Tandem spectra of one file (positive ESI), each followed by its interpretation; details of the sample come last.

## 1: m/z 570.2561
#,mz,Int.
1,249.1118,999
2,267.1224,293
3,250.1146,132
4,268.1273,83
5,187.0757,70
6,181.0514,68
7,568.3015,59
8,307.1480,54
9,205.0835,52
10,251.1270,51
C27H40NO12+; most likely C27H36O12 as [M+NH4]+. No structure assigned. Likely class: Lignan glycosides. tR 2.7 min.
Annotated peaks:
- 187.0757 C12H11O2+
- 249.1118 C14H17O4+
- 251.1270 C14H19O4+
- 267.1224 C14H19O5+
- 307.1480 C24H19+
Structure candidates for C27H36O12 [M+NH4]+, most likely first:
- Lyoniside, COc1cc(C2c3c(cc(OC)c(O)c3OC)CC(CO)C2COC2OCC(O)C(O)C2O)cc(OC)c1O 20%
- COc1cc(C2c3c(cc(OC)c(OC4OCC(O)C(O)C4O)c3OC)CC(CO)C2CO)cc(OC)c1O 5%
- none of these 75%

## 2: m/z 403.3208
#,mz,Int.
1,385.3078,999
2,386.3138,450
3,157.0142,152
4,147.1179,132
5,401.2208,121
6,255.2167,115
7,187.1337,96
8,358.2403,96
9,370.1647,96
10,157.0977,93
Ion formula C26H43O3+; adduct and structure open. tR 4.4 min.
Annotated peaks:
- 385.3078 C26H41O2+ (loss of H2O)

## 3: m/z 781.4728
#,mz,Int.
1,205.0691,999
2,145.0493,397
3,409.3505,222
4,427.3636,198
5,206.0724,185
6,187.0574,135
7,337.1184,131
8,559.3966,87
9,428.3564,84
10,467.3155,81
Ion formula C42H69O13+; adduct and structure open. tR 5.2 min.
Annotated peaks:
- 145.0493 C6H9O4+
- 205.0691 C8H13O6+
- 467.3155 C30H43O4+
- 559.3966 C34H55O6+

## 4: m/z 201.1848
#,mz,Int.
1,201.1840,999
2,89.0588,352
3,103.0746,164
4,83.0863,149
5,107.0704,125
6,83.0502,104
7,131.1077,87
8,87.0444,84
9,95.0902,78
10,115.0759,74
Ion formula C12H25O2+; adduct and structure open. tR 6.2 min.
Annotated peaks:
- 83.0863 C6H11+
- 87.0444 C4H7O2+
- 103.0746 C5H11O2+ (loss of C7H14)
- 115.0759 C6H11O2+ (loss of C6H14)
- 201.1840 precursor

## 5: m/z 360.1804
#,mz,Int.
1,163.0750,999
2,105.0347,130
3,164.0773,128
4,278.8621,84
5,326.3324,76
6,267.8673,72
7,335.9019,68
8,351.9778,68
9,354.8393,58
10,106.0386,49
Ion formula C20H26NO5+; adduct and structure open. tR 11.5 min.
Annotated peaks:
- 163.0750 C10H11O2+

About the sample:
Species: Homo sapiens
Mass spectrometer: maXis
Preparation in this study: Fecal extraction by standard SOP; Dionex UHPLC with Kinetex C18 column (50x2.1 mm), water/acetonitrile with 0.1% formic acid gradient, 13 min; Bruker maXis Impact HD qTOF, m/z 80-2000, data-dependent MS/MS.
Sample: material: feces
Study: Danone fermentation study
Keywords: fecal, fermentation, fermented foods
